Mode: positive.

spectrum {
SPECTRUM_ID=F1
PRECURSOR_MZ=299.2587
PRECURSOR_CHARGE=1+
43.0544 = 2849 "C3H7+"
57.0701 = 7739 "C4H9+"
67.0542 = 3579 "C5H7+"
69.0700 = 3926 "C5H9+"
71.0858 = 10000 "C5H11+"
81.0699 = 6963 "C6H9+"
83.0854 = 6177 "C6H11+"
95.0852 = 7378 "C7H11+"
97.1013 = 2942 "C7H13+"
109.1007 = 4026 "C8H13+ loss of C10H22O3"
}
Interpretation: Composition C18H35O3+; not identified further. Confidence 1.00.

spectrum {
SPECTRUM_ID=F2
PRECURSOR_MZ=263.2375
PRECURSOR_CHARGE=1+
57.0694 = 4106 "C4H9+"
67.0545 = 2472 "C5H7+ loss of C13H24O"
69.0705 = 2644 "C5H9+ loss of C13H22O"
79.0532 = 4321 "C6H7+ loss of C12H24O"
81.0699 = 10000 "C6H9+ loss of C12H22O"
95.0842 = 2427
109.1015 = 5757 "C8H13+ loss of C10H18O"
147.1168 = 3533 "C11H15+ loss of C7H16O"
161.1321 = 3464 "C12H17+ loss of C6H14O"
203.1776 = 2461
}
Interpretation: Composition C18H31O+; not identified further. Confidence 0.99.

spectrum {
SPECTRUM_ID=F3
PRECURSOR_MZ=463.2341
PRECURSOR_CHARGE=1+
141.0183 = 1919 "C6H5O4+"
165.0907 = 933 "C10H13O2+"
191.1064 = 10000 "C12H15O2+"
192.1106 = 653
205.1221 = 6948 "C13H17O2+"
217.1227 = 2076 "C14H17O2+"
245.1539 = 2004 "C16H21O2+"
287.2004 = 9814 "C19H27O2+ loss of C6H8O6"
288.2046 = 711
297.1835 = 676
}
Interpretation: Composition C25H35O8+; not identified further. Confidence 0.98.

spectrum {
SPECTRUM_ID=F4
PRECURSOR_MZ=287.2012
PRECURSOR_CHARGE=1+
97.1008 = 1462 "C7H13+ loss of C12H14O2"
163.0752 = 1914 "C10H11O2+ loss of C9H16"
165.0913 = 1427 "C10H13O2+ loss of C9H14"
175.0755 = 1815 "C11H11O2+ loss of C8H16"
191.1068 = 10000 "C12H15O2+ loss of C7H12"
205.1218 = 4417 "C13H17O2+ loss of C6H10"
217.1216 = 6704 "C14H17O2+ loss of C5H10"
231.1363 = 1362
245.1526 = 1505 "C16H21O2+ loss of C3H6"
287.1999 = 1615 "C19H27O2+ (precursor)"
}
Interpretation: Composition C19H27O2+; not identified further. Class: Prenol lipids. Confidence 0.99.

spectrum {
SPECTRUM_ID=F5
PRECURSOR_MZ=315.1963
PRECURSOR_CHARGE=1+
43.0548 = 10000 "C3H7+"
71.0859 = 8892 "C5H11+"
87.0440 = 2822 "C4H7O2+"
107.0487 = 3330 "C7H7O+"
129.0701 = 3206 "C10H9+ loss of C10H18O3"
131.0855 = 3174 "C10H11+ loss of C10H16O3"
151.1118 = 7671 "C10H15O+ loss of C10H12O2"
181.1003 = 3340 "C14H13+ loss of C6H14O3"
199.1117 = 3181 "C14H15O+ loss of C6H12O2"
315.1948 = 3704 "C20H27O3+ (precursor)"
}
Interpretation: Composition C20H27O3+; not identified further. Confidence 0.99.

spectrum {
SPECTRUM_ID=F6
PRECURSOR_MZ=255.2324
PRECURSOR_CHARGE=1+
43.0182 = 3813 "C2H3O+"
43.0546 = 5293 "C3H7+"
55.0543 = 5874 "C4H7+"
57.0701 = 9141 "C4H9+ loss of C12H22O2"
69.0696 = 10000 "C5H9+ loss of C11H22O2"
71.0856 = 5225 "C5H11+ loss of C11H20O2"
81.0697 = 4397 "C6H9+ loss of C10H22O2"
83.0853 = 7554 "C6H11+ loss of C10H20O2"
97.1001 = 5176 "C7H13+ loss of C9H18O2"
107.0860 = 4065 "C8H11+ loss of C8H20O2"
}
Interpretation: Composition C16H31O2+; not identified further. Confidence 1.00.

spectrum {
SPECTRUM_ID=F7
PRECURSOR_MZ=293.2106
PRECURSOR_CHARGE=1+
55.0543 = 1851 "C4H7+"
67.0544 = 10000 "C5H7+"
69.0692 = 2400 "C5H9+"
79.0546 = 2651 "C6H7+"
81.0694 = 8032 "C6H9+"
93.0701 = 2278 "C7H9+"
95.0855 = 5278 "C7H11+ loss of C11H18O3"
107.0852 = 2318 "C8H11+ loss of C10H18O3"
109.1002 = 1722 "C8H13+ loss of C10H16O3"
121.0994 = 2090
}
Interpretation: Composition C18H29O3+; not identified further. Class: Fatty Acyls. Confidence 1.00.

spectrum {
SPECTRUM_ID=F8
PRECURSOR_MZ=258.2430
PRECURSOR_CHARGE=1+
43.0545 = 6821 "C3H7+"
44.0502 = 10000 "C2H6N+"
57.0698 = 7974 "C4H9+"
62.0601 = 2983 "C2H8NO+ loss of C13H24O"
71.0861 = 3975 "C5H11+ loss of C10H21NO2"
72.0446 = 3171 "C3H6NO+ loss of C12H26O"
84.9594 = 2231
230.2465 = 9365 "C14H32NO+ loss of CO"
240.2306 = 6035
258.2413 = 2798 "C15H32NO2+ (precursor)"
}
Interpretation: C15H32NO2+; most likely C15H31NO2 as [M+H]+. No structure assigned. Confidence 0.95.
Candidates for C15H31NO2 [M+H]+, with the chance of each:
CCCCCCCCCCCCN(C=O)CCO (in silico), p=0.12
something else, p=0.88

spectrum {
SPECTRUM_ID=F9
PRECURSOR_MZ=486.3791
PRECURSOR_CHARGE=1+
60.0811 = 903 "C3H10N+"
85.0283 = 1170 "C4H5O2+"
139.1124 = 187 "C9H15O+"
144.1010 = 182 "C7H14NO2+"
279.2663 = 259
297.2830 = 156
325.2723 = 1594 "C20H37O3+ loss of C7H15NO3"
326.2783 = 167
409.2941 = 230 "C24H41O5+ loss of C3H11NO"
486.3778 = 10000 "C27H52NO6+ (precursor)"
}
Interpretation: Level 3: CAR 20:1;O2 | C27H51NO6 | [M+H]+.

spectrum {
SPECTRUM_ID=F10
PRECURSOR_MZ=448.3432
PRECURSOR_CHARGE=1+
60.0812 = 1465 "C3H10N+"
67.0548 = 588 "C5H7+"
69.0697 = 504 "C5H9+"
81.0701 = 736 "C6H9+"
85.0285 = 4465 "C4H5O2+"
93.0697 = 567 "C7H9+"
95.0849 = 635 "C7H11+"
109.1010 = 507 "C8H13+"
121.1014 = 805 "C9H13+"
448.3417 = 10000 "C27H46NO4+ (precursor)"
}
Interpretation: CAR 20:4, C27H45NO4, [M+H]+ (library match).

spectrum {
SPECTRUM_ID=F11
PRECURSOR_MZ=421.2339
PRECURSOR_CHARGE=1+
135.0784 = 211
135.1152 = 208
146.9818 = 1958 "C2H5NaO4P+"
147.9867 = 224
177.0906 = 185 "C11H13O2+"
203.0449 = 295 "C6H13NaO4P+"
221.0535 = 995
321.1431 = 3521 "C12H27NaO6P+ loss of C6H12O"
322.1499 = 257
421.2322 = 10000 "C18H39NaO7P+ (precursor)"
}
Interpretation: C18H39NaO7P+; most likely C18H39O7P as [M+Na]+. No structure assigned. Class: Organic phosphoric acids and derivatives. Confidence 0.94.
Candidates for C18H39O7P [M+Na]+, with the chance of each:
Tri(butoxyethyl)phosphate, CCCCOCCOP(=O)(OCCOCCCC)OCCOCCCC, p=0.16
something else, p=0.84

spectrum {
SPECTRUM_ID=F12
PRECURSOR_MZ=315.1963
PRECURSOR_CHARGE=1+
43.0545 = 10000 "C3H7+"
71.0860 = 9956 "C5H11+"
95.0489 = 1567 "C6H7O+"
99.0804 = 2450 "C6H11O+"
117.0698 = 3110 "C9H9+ loss of C11H18O3"
151.1123 = 5649 "C10H15O+ loss of C10H12O2"
181.1010 = 2563 "C14H13+ loss of C6H14O3"
199.1118 = 2954 "C14H15O+ loss of C6H12O2"
255.1737 = 1758 "C18H23O+ loss of C2H4O2"
315.1948 = 3518 "C20H27O3+ (precursor)"
}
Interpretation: Composition C20H27O3+; not identified further. Confidence 0.99.

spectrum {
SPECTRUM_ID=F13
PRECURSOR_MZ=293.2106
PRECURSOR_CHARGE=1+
55.0545 = 834 "C4H7+"
67.0541 = 10000 "C5H7+"
81.0694 = 6929 "C6H9+"
83.0851 = 1050 "C6H11+"
93.0699 = 944 "C7H9+"
95.0852 = 4414 "C7H11+ loss of C11H18O3"
109.1009 = 2413 "C8H13+ loss of C10H16O3"
135.1169 = 1204 "C10H15+ loss of C8H14O3"
137.0948 = 897
159.1145 = 915
}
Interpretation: Composition C18H29O3+; not identified further. Confidence 1.00.

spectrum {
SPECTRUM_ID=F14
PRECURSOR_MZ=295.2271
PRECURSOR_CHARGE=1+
43.0543 = 6123
67.0542 = 5581 "C5H7+"
71.0852 = 10000 "C5H11+"
93.0696 = 7700 "C7H9+"
99.0800 = 4912 "C6H11O+ loss of C12H20O2"
107.0850 = 5884 "C8H11+ loss of C10H20O3"
109.1005 = 5146 "C8H13+ loss of C10H18O3"
121.1021 = 6572
135.1167 = 7769 "C10H15+ loss of C8H16O3"
179.1423 = 7051 "C12H19O+ loss of C6H12O2"
}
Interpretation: Tentative: FA 18:3;O (C18H30O3, [M+H]+). Compound class: fatty acid.

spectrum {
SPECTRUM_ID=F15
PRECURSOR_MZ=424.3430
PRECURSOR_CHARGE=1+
57.0695 = 448 "C4H9+"
60.0807 = 1018 "C3H10N+"
67.0541 = 521 "C5H7+"
69.0692 = 936 "C5H9+"
83.0850 = 563 "C6H11+"
85.0284 = 10000 "C4H5O2+"
144.1014 = 506 "C7H14NO2+"
145.1023 = 503
189.1616 = 468
424.3401 = 9395 "C25H46NO4+ (precursor)"
}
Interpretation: CAR 18:2, C25H45NO4, [M+H]+; acylcarnitine by its class-specific fragments.

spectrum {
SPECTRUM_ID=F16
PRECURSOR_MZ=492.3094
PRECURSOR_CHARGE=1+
86.0973 = 407
104.1069 = 9556 "C5H14NO+"
125.0005 = 446 "C2H6O4P+"
184.0729 = 10000 "C5H15NO4P+"
258.1089 = 359
474.2961 = 1218 "C24H45NO6P+ loss of H2O"
475.2945 = 485
492.3064 = 5132 "C24H47NO7P+ (precursor)"
}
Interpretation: [M+H]+ of LPC 16:2, C24H46NO7P (rule-based lipid annotation).

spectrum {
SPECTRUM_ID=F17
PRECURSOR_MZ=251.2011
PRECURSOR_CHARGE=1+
41.0391 = 2081 "C3H5+"
55.0554 = 1699
67.0546 = 10000 "C5H7+ loss of C11H20O2"
79.0553 = 1741
81.0689 = 4175 "C6H9+ loss of C10H18O2"
95.0849 = 3179 "C7H11+ loss of C9H16O2"
98.9836 = 2715
109.1011 = 5063 "C8H13+ loss of C8H14O2"
121.1019 = 2065 "C9H13+ loss of C7H14O2"
160.8625 = 1799
}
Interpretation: Composition C16H27O2+; not identified further. Confidence 1.00.
Candidates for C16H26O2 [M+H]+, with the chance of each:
Sclareolide, CC1(C)CCCC2(C)C1CCC1(C)OC(=O)CC12, p=0.06
something else, p=0.94

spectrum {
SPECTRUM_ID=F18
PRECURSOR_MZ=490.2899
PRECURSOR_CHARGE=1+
86.0960 = 1359 "C5H12N+"
104.1069 = 10000 "C5H14NO+"
146.9809 = 704 "C2H5NaO4P+"
285.2417 = 416 "C17H33O3+"
431.2166 = 9307 "C19H37NaO7P+ loss of C3H9N"
432.2189 = 724
490.2896 = 3040 "C22H46NNaO7P+ (precursor)"
}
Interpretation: Lipid LPC 14:0 (C22H46NO7P, [M+Na]+), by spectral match. Belongs to lysophosphatidylcholine. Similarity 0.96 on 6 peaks.

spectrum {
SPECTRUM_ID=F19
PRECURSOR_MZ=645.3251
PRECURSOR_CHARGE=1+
295.1073 = 923
349.1695 = 855
451.2806 = 493 "C27H40NaO4+ loss of C6H10O7"
469.2910 = 6235 "C27H42NaO5+ loss of C6H8O6"
470.2964 = 847
494.2274 = 1321
581.2375 = 1316
582.2376 = 464
613.2621 = 573
645.3237 = 10000 "C33H50NaO11+ (precursor)"
}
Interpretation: C33H50NaO11+; most likely C33H50O11 as [M+Na]+. No structure assigned. Confidence 0.91.

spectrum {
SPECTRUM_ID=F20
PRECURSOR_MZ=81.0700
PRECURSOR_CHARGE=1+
41.0392 = 10000 "C3H5+ loss of C3H4"
51.0224 = 1558 "C4H3+ loss of C2H6"
53.0393 = 7236 "C4H5+ loss of C2H4"
62.9635 = 3547
66.0464 = 1103
77.0380 = 4070
79.0550 = 3540
81.0707 = 3652 "C6H9+ (precursor)"
}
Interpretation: Composition C6H9+; not identified further. May be an in-source fragment. Confidence 0.98.

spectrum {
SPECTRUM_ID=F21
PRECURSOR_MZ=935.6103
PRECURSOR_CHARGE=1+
104.1067 = 1335 "C5H14NO+"
184.0720 = 698 "C9H12O4+•"
468.3076 = 5225 "C22H47NO7P+"
469.3112 = 319
571.4060 = 476
935.6058 = 10000 "C44H93N2O14P2+ (precursor)"
}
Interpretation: Composition C44H93N2O14P2+; not identified further. Class: Glycerophospholipids. Confidence 0.98.

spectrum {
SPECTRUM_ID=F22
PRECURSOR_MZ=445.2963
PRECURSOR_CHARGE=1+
107.0855 = 459 "C8H11+"
109.1011 = 371
121.1007 = 764 "C9H13+"
147.1165 = 517 "C11H15+"
157.0999 = 660
253.1950 = 3894 "C19H25+ loss of C8H16O5"
271.2054 = 10000 "C19H27O+ loss of C8H14O4"
272.2085 = 666
427.2837 = 518 "C27H39O4+ loss of H2O"
445.2946 = 1224 "C27H41O5+ (precursor)"
}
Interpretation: C27H41O5+; most likely C27H40O5 as [M+H]+. No structure assigned. Class: Steroids and steroid derivatives. Confidence 0.97.

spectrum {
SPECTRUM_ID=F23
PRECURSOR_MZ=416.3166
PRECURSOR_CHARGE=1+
76.0394 = 10000 "C2H6NO2+"
81.0702 = 761 "C6H9+"
85.0651 = 2155 "C5H9O+"
135.1166 = 822 "C10H15+"
149.1327 = 809 "C11H17+"
158.0805 = 839 "C7H12NO3+"
213.1623 = 668
323.2735 = 4812 "C24H35+ loss of C2H7NO3"
341.2840 = 3691 "C24H37O+ loss of C2H5NO2"
416.3147 = 4385 "C26H42NO3+ (precursor)"
}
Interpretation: Composition C26H42NO3+; not identified further. Confidence 1.00.

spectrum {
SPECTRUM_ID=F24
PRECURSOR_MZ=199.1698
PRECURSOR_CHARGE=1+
41.0390 = 1279 "C3H5+ loss of C9H18O2"
43.0548 = 2524 "C3H7+ loss of C9H16O2"
55.0546 = 2178 "C4H7+ loss of C8H16O2"
69.0701 = 10000 "C5H9+ loss of C7H14O2"
83.0855 = 604 "C6H11+ loss of C6H12O2"
111.1165 = 518 "C8H15+ loss of C4H8O2"
}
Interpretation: Composition C12H23O2+; not identified further. Confidence 1.00.
Candidates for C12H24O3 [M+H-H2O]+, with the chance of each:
CC(C)C(=O)OCC(C)(C)C(O)C(C)C, p=0.11
something else, p=0.89

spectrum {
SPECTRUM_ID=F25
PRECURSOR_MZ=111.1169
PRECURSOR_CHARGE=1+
41.0391 = 10000 "C3H5+ loss of C5H10"
43.0549 = 684 "C3H7+ loss of C5H8"
55.0546 = 2966 "C4H7+ loss of C4H8"
69.0701 = 2563 "C5H9+ loss of C3H6"
}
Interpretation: Composition C8H15+; not identified further. Confidence 1.00.

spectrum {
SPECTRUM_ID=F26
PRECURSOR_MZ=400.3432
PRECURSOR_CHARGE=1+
60.0812 = 1876 "C3H10N+"
85.0288 = 10000 "C4H5O2+"
144.1019 = 324
239.2367 = 427 "C16H31O+ loss of C7H15NO3"
341.2684 = 1271 "C20H37O4+ loss of C3H9N"
400.3423 = 7446 "C23H46NO4+ (precursor)"
}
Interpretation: Composition C23H46NO4+; not identified further. Class: Fatty Acyls. Confidence 1.00.

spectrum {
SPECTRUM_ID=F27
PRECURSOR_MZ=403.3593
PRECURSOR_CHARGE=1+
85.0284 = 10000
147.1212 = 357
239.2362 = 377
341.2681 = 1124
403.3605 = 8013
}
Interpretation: Unassigned.

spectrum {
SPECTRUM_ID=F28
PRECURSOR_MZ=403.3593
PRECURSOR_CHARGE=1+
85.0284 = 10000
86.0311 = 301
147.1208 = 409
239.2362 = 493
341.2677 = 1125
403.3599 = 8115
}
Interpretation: No confident match or formula.

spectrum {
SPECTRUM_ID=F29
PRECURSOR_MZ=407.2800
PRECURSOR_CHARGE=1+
71.0857 = 5107 "C5H11+"
81.0693 = 2130 "C6H9+"
99.0803 = 4773 "C6H11O+"
229.1580 = 10000 "C16H21O+ loss of C8H18O4"
231.1729 = 2224
257.1533 = 9004
273.1847 = 2100 "C18H25O2+ loss of C6H14O3"
275.1621 = 3623
343.2630 = 4131 "C23H35O2+ loss of CH2O2 + H2O"
371.2573 = 2115 "C24H35O3+ loss of 2 H2O"
}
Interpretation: Composition C24H39O5+; not identified further. Confidence 0.94.

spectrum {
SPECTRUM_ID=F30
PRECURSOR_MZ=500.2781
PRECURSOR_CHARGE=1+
44.0498 = 1131 "C2H6N+"
91.0540 = 1190 "C7H7+"
93.0704 = 731 "C7H9+"
95.0855 = 703 "C7H11+"
105.0695 = 670 "C8H9+"
119.0857 = 1017 "C9H11+"
129.0559 = 1177
159.1167 = 822 "C12H15+"
359.2578 = 10000 "C23H35O3+ loss of C2H8NO4P"
360.2607 = 1056
}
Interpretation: lysophosphatidylethanolamine; LPE 20:5; C25H42NO7P; [M+H]+.

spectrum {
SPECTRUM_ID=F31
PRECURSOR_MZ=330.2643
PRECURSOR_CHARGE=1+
67.0546 = 1929 "C5H7+"
81.0698 = 2556 "C6H9+"
93.0697 = 1758 "C7H9+"
95.0853 = 2391 "C7H11+"
107.0852 = 2177 "C8H11+"
121.1012 = 5967 "C9H13+"
135.1163 = 6030 "C10H15+ loss of C8H21NO4"
195.1365 = 1808
259.2061 = 1906 "C18H27O+ loss of H9NO3"
277.2155 = 10000 "C18H29O2+ loss of 2 H2O + NH3"
}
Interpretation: C18H36NO4+; most likely C18H32O4 as [M+NH4]+. No structure assigned. Confidence 0.93.

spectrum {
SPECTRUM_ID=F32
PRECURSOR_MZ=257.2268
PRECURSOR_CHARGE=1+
67.0545 = 4780 "C5H7+ loss of C14H22"
81.0695 = 6919 "C6H9+ loss of C13H20"
93.0694 = 10000 "C7H9+ loss of C12H20"
95.0854 = 10000 "C7H11+ loss of C12H18"
107.0849 = 8159 "C8H11+ loss of C11H18"
109.1011 = 4546 "C8H13+ loss of C11H16"
147.1160 = 7188 "C11H15+ loss of C8H14"
149.1320 = 4514 "C11H17+ loss of C8H12"
161.1313 = 5581 "C12H17+ loss of C7H12"
257.2256 = 4648 "C19H29+ (precursor)"
}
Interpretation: Composition C19H29+; not identified further. Class: Steroids and steroid derivatives. Confidence 1.00.
Candidates, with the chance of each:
Androstane-3,17-diol, CC12CCC3C(CCC4CC(O)CCC43C)C1CCC2O as [M+H-2H2O]+, p=0.17
CC12CCCC1C1CC=C3CC(O)CCC3(C)C1CC2 as [M+H-H2O]+, p=0.09
CC12CCCC=C1CCC1C2CCC2(C)C(O)CCC12 as [M+H-H2O]+, p=0.09
something else, p=0.65

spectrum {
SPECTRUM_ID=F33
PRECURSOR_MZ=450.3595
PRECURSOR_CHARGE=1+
60.0810 = 1803 "C3H10N+"
67.0543 = 486 "C5H7+"
69.0701 = 251 "C5H9+"
81.0698 = 901 "C6H9+"
83.0854 = 285 "C6H11+"
85.0285 = 4626 "C4H5O2+"
95.0854 = 1129 "C7H11+"
109.1011 = 659 "C8H13+"
144.1024 = 320 "C7H14NO2+"
450.3574 = 10000 "C27H48NO4+ (precursor)"
}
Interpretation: Composition C27H48NO4+; not identified further. Class: Fatty Acyls. Confidence 1.00.

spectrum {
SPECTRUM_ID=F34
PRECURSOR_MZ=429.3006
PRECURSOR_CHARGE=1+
109.1013 = 2466 "C8H13+"
135.1164 = 2177 "C10H15+"
149.1325 = 2666 "C11H17+"
161.1325 = 2590 "C12H17+"
175.1475 = 2220 "C13H19+"
189.1646 = 2708
215.1792 = 2676 "C16H23+"
385.3098 = 3713 "C26H41O2+ loss of CO2"
411.2899 = 5117 "C27H39O3+ loss of H2O"
429.2980 = 10000 "C27H41O4+ (precursor)"
}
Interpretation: Composition C27H41O4+; not identified further. Class: Steroids and steroid derivatives. Confidence 0.98.

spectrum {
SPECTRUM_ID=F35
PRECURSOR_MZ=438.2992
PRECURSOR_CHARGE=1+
86.0957 = 887 "C5H12N+"
104.1056 = 1713
124.9995 = 822 "C2H6O4P+"
184.0731 = 10000 "C5H15NO4P+"
438.2976 = 3635 "C21H45NO6P+ (precursor)"
}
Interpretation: C21H45NO6P+; most likely C21H44NO6P as [M+H]+. No structure assigned. Class: Glycerophospholipids. Confidence 0.94.

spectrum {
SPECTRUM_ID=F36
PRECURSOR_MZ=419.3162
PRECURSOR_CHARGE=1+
95.0856 = 10000 "C7H11+"
109.1010 = 2428 "C8H13+"
121.1019 = 2430 "C9H13+"
277.2145 = 2859
305.2121 = 2771
359.2940 = 4104 "C24H39O2+ loss of C2H4O2"
373.3098 = 2321 "C25H41O2+ loss of CH2O2"
383.2939 = 5928 "C26H39O2+ loss of 2 H2O"
401.3055 = 2664 "C26H41O3+ loss of H2O"
419.3152 = 1987 "C26H43O4+ (precursor)"
}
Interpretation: Composition C26H43O4+; not identified further. Confidence 0.99.

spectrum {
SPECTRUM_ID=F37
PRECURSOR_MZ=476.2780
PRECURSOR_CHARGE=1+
44.0498 = 10000 "C2H6N+"
62.0600 = 2644 "C2H8NO+"
81.0700 = 592 "C6H9+"
95.0850 = 496 "C7H11+"
216.0623 = 649 "C5H15NO6P+"
261.2199 = 460
304.2614 = 659
335.2579 = 5791 "C21H35O3+ loss of C2H8NO4P"
336.2603 = 533
}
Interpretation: lysophosphatidylethanolamine; LPE 18:3; C23H42NO7P; [M+H]+.

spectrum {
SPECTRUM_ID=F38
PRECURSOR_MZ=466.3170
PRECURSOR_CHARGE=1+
57.0698 = 995 "C4H9+"
79.0538 = 1681 "C6H7+"
93.0695 = 1206 "C7H9+"
125.0592 = 2979 "C7H9O2+"
135.1166 = 10000 "C10H15+"
139.0750 = 2096 "C8H11O2+"
149.1318 = 1748 "C11H17+"
177.1268 = 1899 "C12H17O+"
195.1376 = 2328 "C12H19O2+"
217.1219 = 2030 "C14H17O2+"
}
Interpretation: Composition C26H44NO6+; not identified further. Confidence 0.91.

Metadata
Organism: Homo sapiens
MS platform: 6545 Q-TOF LC/MS
Run details: dose: 15 uL injection
Project: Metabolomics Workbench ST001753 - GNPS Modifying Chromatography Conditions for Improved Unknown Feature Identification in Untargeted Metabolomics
